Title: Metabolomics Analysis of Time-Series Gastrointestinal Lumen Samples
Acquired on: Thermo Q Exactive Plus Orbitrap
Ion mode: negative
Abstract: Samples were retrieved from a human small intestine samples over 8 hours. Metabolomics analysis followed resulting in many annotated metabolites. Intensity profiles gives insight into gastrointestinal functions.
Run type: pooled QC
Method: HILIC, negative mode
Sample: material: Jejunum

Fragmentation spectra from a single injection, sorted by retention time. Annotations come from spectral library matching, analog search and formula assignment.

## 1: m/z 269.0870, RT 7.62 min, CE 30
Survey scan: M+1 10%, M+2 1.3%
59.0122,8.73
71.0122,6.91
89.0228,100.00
Ion formula C9H17O9-; adduct and structure open.
Annotated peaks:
  59.0122 C2H3O2-
  71.0122 C3H3O2- (loss of C6H14O7)
  89.0228 C3H5O3- (loss of C6H12O6)
Ranked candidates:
  [(2S,3S,4R)-2,3,4,5-tetrahydroxypentyl] 2-hydroxypropanoate, CC(O)C(=O)OCC(O)C(O)C(O)CO as [M+HCOO]- 16%
  CC(O)C(=O)OC(O)C(O)C(O)C(O)C(O)CO as [M-H]- 9%
  something else 75%

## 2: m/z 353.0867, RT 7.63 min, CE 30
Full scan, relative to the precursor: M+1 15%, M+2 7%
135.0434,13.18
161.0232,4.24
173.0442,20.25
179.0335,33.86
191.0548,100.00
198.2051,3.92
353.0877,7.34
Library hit: Chlorogenic Acid; C16H18O9; [M-H]-; O=C(C=Cc1ccc(O)c(O)c1)OC1CC(O)(C(=O)O)CC(O)C1O. (Organooxygen compounds).
Annotated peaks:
  135.0434 C8H7O2- from *C=Cc1ccc(O)c(O)c1
  161.0232 C9H5O3- from *C(=O)C=Cc1ccc(O)c(O)c1
  173.0442 C7H9O5- from *C1CC(O)(C(=O)O)CC(O)C1O
  179.0335 C9H7O4- caffeate
  191.0548 C7H11O6- quinate
  353.0877 C16H17O9- precursor

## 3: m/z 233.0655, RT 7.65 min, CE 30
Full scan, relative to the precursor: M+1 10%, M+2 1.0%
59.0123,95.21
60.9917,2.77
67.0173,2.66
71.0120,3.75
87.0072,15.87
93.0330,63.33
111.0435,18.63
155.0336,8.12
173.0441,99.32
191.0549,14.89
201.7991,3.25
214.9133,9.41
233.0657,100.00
Ion formula C9H13O7-; adduct and structure open. Class: Organooxygen compounds.
Annotated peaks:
  59.0123 C2H3O2- (loss of C7H10O5)
  87.0072 C3H3O3- (loss of C6H10O4)
  93.0330 C6H5O- (loss of C3H8O6)
  111.0435 C6H7O2- (loss of C3H6O5)
  155.0336 C7H7O4- (loss of C2H6O3)
  173.0441 C7H9O5- (loss of C2H4O2)
  191.0549 C7H11O6- (loss of C2H2O)
  233.0657 C9H13O7- precursor

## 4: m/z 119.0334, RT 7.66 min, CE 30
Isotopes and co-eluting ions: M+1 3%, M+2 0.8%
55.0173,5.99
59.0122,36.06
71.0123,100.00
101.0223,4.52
Ion formula C4H7O4-; adduct and structure open.
Annotated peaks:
  55.0173 C3H3O- (loss of CH2O2 + H2O)
  59.0122 C2H3O2- (loss of C2H4O2)
  71.0123 C3H3O2- (loss of CH4O2)
  101.0223 C4H5O3- (loss of H2O)

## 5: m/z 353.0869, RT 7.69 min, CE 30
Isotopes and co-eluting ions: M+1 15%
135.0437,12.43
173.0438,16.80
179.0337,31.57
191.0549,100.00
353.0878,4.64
Chlorogenic Acid, C16H18O9, [M-H]-, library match (level 2). SMILES O=C(C=Cc1ccc(O)c(O)c1)OC1CC(O)(C(=O)O)CC(O)C1O No standard was run, so an isomer is possible. (Organooxygen compounds).
Annotated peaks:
  135.0437 C8H7O2- from *C=Cc1ccc(O)c(O)c1
  173.0438 C7H9O5- from *C1CC(O)(C(=O)O)CC(O)C1O
  179.0337 C9H7O4- caffeate
  191.0549 C7H11O6- quinate
  353.0878 C16H17O9- precursor

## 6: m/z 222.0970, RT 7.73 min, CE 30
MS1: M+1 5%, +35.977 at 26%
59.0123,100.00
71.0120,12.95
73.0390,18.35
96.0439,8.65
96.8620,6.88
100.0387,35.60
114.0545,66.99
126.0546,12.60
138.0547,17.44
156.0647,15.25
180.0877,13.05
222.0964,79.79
C8H16NO6-; most likely C8H17NO6 as [M-H]-. No structure assigned. Class: Organooxygen compounds.
Annotated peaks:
  59.0123 C2H3O2- (loss of C6H13NO4)
  71.0120 C3H3O2- (loss of C5H13NO4)
  96.0439 C5H6NO- (loss of C3H10O5)
  100.0387 C4H6NO2- (loss of C4H10O4)
  114.0545 C5H8NO2- (loss of C3H8O4)
  126.0546 C6H8NO2- (loss of C2H8O4)
  138.0547 C7H8NO2- (loss of CH8O4)
  156.0647 C7H10NO3- (loss of CH6O3)
  222.0964 C8H16NO6- precursor
Ranked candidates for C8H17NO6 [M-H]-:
  N-(1,3,4,5,6-pentahydroxyhexan-2-yl)acetamide, CC(=O)NC(CO)C(O)C(O)C(O)CO 41%
  N-[(2S,3R,4R,5R)-2,3,4,5,6-pentahydroxyhexyl]acetamide, CC(=O)NCC(O)C(O)C(O)C(O)CO 3%
  CC(=O)NC(CO)C(O)C(CO)OCO 3%
  something else 53%

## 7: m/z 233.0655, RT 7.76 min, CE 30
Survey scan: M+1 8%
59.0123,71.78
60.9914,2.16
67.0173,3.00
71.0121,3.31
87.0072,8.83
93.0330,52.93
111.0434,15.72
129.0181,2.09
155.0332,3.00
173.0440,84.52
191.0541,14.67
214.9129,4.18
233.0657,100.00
Ion formula C9H13O7-; adduct and structure open. Class: Organooxygen compounds.
Annotated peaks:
  59.0123 C2H3O2- (loss of C7H10O5)
  87.0072 C3H3O3- (loss of C6H10O4)
  93.0330 C6H5O- (loss of C3H8O6)
  111.0434 C6H7O2- (loss of C3H6O5)
  173.0440 C7H9O5- (loss of C2H4O2)
  191.0541 C7H11O6- (loss of C2H2O)
  233.0657 C9H13O7- precursor

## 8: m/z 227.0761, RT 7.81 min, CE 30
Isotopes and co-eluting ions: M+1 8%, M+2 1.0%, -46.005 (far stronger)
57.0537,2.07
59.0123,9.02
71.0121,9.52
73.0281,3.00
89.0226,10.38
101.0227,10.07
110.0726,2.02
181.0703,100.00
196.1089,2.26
Ion formula C7H15O8-; adduct and structure open. Class: Organooxygen compounds.
Annotated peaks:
  59.0123 C2H3O2- (loss of C5H12O6)
  71.0121 C3H3O2- (loss of C4H12O6)
  89.0226 C3H5O3- (loss of C4H10O5)
  101.0227 C4H5O3- (loss of C3H10O5)
  181.0703 C6H13O6- (loss of CH2O2)

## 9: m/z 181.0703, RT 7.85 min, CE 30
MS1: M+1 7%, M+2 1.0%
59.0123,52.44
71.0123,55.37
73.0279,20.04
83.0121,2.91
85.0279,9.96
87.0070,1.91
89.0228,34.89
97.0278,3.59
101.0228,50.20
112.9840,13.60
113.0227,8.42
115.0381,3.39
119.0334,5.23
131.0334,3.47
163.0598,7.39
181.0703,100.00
[M-H]- of C6H14O6. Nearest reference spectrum Mannitol, OCC(O)C(O)C(O)C(O)CO; the fit is partial, so an isomer is as likely. Compound class: Organic oxygen compounds > Organooxygen compounds. May be an in-source fragment of 8.
Annotated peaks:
  59.0123 C2H3O2- (loss of C4H10O4)
  71.0123 C3H3O2- (loss of C3H10O4)
  73.0279 C3H5O2- (loss of C3H8O4)
  83.0121 C4H3O2- (loss of C2H10O4)
  85.0279 C4H5O2- (loss of C2H8O4)
  87.0070 C3H3O3- (loss of C3H10O3)
  89.0228 C3H5O3- (loss of C3H8O3)
  97.0278 C5H5O2- (loss of CH8O4)
  101.0228 C4H5O3- (loss of C2H8O3)
  113.0227 C5H5O3- (loss of CH8O3)
  115.0381 C5H7O3- (loss of CH6O3)
  119.0334 C4H7O4- (loss of C2H6O2)
  131.0334 C5H7O4- (loss of CH6O2)
  163.0598 C6H11O5- (loss of H2O)
  181.0703 C6H13O6- precursor

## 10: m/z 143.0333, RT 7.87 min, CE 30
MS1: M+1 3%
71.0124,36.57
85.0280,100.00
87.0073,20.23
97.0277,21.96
Ion formula C6H7O4-; adduct and structure open.
Annotated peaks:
  71.0124 C3H3O2- (loss of C3H4O2)
  85.0280 C4H5O2- (loss of C2H2O2)
  87.0073 C3H3O3- (loss of C3H4O)
  97.0277 C5H5O2- (loss of CH2O2)

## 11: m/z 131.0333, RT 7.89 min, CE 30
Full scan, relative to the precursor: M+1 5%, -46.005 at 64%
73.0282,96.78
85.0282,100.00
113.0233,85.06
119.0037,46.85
Ion formula C5H7O4-; adduct and structure open.
Annotated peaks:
  73.0282 C3H5O2- (loss of C2H2O2)
  85.0282 C4H5O2- (loss of CH2O2)
  113.0233 C5H5O3- (loss of H2O)

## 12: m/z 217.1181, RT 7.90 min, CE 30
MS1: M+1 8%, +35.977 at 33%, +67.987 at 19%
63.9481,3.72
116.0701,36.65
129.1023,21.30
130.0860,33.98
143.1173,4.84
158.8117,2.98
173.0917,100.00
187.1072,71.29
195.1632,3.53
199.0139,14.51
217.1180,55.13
C9H17N2O4-; most likely C9H18N2O4 as [M-H]-. No structure assigned. Class: Carboxylic acids and derivatives.
Annotated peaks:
  116.0701 C5H10NO2- (loss of C4H7NO2)
  129.1023 C6H13N2O- (loss of C3H4O3)
  130.0860 C6H12NO2- (loss of C3H5NO2)
  143.1173 C7H15N2O- (loss of C2H2O3)
  173.0917 C7H13N2O3- (loss of C2H4O)
  187.1072 C8H15N2O3- (loss of CH2O)
  217.1180 C9H17N2O4- precursor
Ranked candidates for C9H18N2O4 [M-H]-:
  Serylleucine, CC(C)CC(NC(=O)C(N)CO)C(=O)O 23%
  Ser-Ile, CCC(C)C(NC(=O)C(N)CO)C(=O)O 6%
  something else 71%

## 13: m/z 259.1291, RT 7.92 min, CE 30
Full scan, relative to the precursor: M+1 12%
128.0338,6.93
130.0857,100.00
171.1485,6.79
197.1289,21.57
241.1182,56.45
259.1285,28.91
C11H19N2O5-; most likely C11H20N2O5 as [M-H]-. No structure assigned. Class: Carboxylic acids and derivatives.
Annotated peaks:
  128.0338 C5H6NO3- (loss of C6H13NO2)
  130.0857 C6H12NO2- (loss of C5H7NO3)
  171.1485 C9H19N2O- (loss of C2O4)
  197.1289 C10H17N2O2- (loss of CH2O3)
  241.1182 C11H17N2O4- (loss of H2O)
  259.1285 C11H19N2O5- precursor
Ranked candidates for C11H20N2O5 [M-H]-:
  Glu-Leu, CC(C)CC(NC(=O)C(N)CCC(=O)O)C(=O)O 22%
  glutamylisoleucine, CCC(C)C(NC(=O)C(N)CCC(=O)O)C(=O)O 11%
  something else 67%

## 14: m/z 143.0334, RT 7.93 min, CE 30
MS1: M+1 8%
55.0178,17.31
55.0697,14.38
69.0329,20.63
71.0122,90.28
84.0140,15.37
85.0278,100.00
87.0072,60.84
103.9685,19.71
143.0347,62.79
Ion formula C6H7O4-; adduct and structure open.
Annotated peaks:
  55.0178 C3H3O- (loss of C3H4O3)
  69.0329 C4H5O- (loss of C2H2O3)
  71.0122 C3H3O2- (loss of C3H4O2)
  85.0278 C4H5O2- (loss of C2H2O2)
  87.0072 C3H3O3- (loss of C3H4O)
  143.0347 C6H7O4- precursor

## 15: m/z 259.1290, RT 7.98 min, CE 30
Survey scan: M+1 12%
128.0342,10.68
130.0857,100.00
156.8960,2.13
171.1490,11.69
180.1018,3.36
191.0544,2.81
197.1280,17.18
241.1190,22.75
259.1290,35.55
C11H19N2O5-; most likely C11H20N2O5 as [M-H]-. No structure assigned. Class: Carboxylic acids and derivatives.
Annotated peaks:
  128.0342 C5H6NO3- (loss of C6H13NO2)
  130.0857 C6H12NO2- (loss of C5H7NO3)
  171.1490 C9H19N2O- (loss of C2O4)
  197.1280 C10H17N2O2- (loss of CH2O3)
  241.1190 C11H17N2O4- (loss of H2O)
  259.1290 C11H19N2O5- precursor
Ranked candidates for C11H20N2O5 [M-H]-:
  Glu-Leu, CC(C)CC(NC(=O)C(N)CCC(=O)O)C(=O)O 22%
  glutamylisoleucine, CCC(C)C(NC(=O)C(N)CCC(=O)O)C(=O)O 11%
  something else 67%

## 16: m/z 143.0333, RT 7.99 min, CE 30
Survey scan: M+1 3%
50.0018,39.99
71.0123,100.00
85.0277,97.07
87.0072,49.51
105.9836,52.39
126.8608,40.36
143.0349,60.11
Ion formula C6H7O4-; adduct and structure open.
Annotated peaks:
  71.0123 C3H3O2- (loss of C3H4O2)
  85.0277 C4H5O2- (loss of C2H2O2)
  87.0072 C3H3O3- (loss of C3H4O)
  143.0349 C6H7O4- precursor

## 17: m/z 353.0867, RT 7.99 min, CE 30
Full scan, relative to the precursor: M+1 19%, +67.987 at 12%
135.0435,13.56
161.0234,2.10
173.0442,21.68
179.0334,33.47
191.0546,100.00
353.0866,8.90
[M-H]-, C16H18O9, O=C(C=Cc1ccc(O)c(O)c1)OC1CC(O)(C(=O)O)CC(O)C1O, Chlorogenic Acid [level 2]. (Organooxygen compounds).
Annotated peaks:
  135.0435 C8H7O2- from *C=Cc1ccc(O)c(O)c1
  161.0234 C9H5O3- from *C(=O)C=Cc1ccc(O)c(O)c1
  173.0442 C7H9O5- from *C1CC(O)(C(=O)O)CC(O)C1O
  179.0334 C9H7O4- caffeate
  191.0546 C7H11O6- quinate
  353.0866 C16H17O9- precursor

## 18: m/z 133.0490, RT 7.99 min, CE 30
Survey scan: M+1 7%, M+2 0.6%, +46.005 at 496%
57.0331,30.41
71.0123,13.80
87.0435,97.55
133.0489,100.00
Ion formula C5H9O4-; adduct and structure open.
Annotated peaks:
  57.0331 C3H5O- (loss of C2H4O3)
  71.0123 C3H3O2- (loss of C2H6O2)
  87.0435 C4H7O2- (loss of CH2O2)
  133.0489 C5H9O4- precursor

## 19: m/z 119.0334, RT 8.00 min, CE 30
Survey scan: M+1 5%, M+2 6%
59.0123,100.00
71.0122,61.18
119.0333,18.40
Ion formula C4H7O4-; adduct and structure open.
Annotated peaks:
  59.0123 C2H3O2- (loss of C2H4O2)
  71.0122 C3H3O2- (loss of CH4O2)
  119.0333 C4H7O4- precursor

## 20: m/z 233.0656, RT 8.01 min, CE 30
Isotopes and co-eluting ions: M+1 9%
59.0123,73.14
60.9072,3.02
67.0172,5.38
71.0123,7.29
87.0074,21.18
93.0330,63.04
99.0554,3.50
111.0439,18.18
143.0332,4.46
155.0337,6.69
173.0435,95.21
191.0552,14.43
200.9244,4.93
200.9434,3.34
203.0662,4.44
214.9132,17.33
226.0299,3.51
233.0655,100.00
Ion formula C9H13O7-; adduct and structure open. Class: Organooxygen compounds.
Annotated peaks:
  59.0123 C2H3O2- (loss of C7H10O5)
  67.0172 C4H3O- (loss of C5H10O6)
  71.0123 C3H3O2- (loss of C6H10O5)
  87.0074 C3H3O3- (loss of C6H10O4)
  93.0330 C6H5O- (loss of C3H8O6)
  111.0439 C6H7O2- (loss of C3H6O5)
  143.0332 C6H7O4- (loss of C3H6O3)
  155.0337 C7H7O4- (loss of C2H6O3)
  173.0435 C7H9O5- (loss of C2H4O2)
  191.0552 C7H11O6- (loss of C2H2O)
  233.0655 C9H13O7- precursor

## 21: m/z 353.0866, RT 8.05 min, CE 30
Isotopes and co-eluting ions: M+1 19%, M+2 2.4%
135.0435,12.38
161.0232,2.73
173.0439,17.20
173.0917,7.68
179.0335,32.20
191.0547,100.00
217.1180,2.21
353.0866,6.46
Putatively Chlorogenic Acid (C16H18O9, [M-H]-): O=C(C=Cc1ccc(O)c(O)c1)OC1CC(O)(C(=O)O)CC(O)C1O. Class: Organic oxygen compounds > Organooxygen compounds.
Annotated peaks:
  135.0435 C8H7O2- from *C=Cc1ccc(O)c(O)c1
  161.0232 C9H5O3- from *C(=O)C=Cc1ccc(O)c(O)c1
  173.0439 C7H9O5- from *C1CC(O)(C(=O)O)CC(O)C1O
  179.0335 C9H7O4- caffeate
  191.0547 C7H11O6- quinate
  353.0866 C16H17O9- precursor

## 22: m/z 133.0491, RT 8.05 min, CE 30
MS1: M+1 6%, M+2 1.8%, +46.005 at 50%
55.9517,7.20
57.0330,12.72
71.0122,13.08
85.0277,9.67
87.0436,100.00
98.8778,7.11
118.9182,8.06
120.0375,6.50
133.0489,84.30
Ion formula C5H9O4-; adduct and structure open.
Annotated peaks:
  57.0330 C3H5O- (loss of C2H4O3)
  71.0122 C3H3O2- (loss of C2H6O2)
  85.0277 C4H5O2- (loss of CH4O2)
  87.0436 C4H7O2- (loss of CH2O2)
  133.0489 C5H9O4- precursor
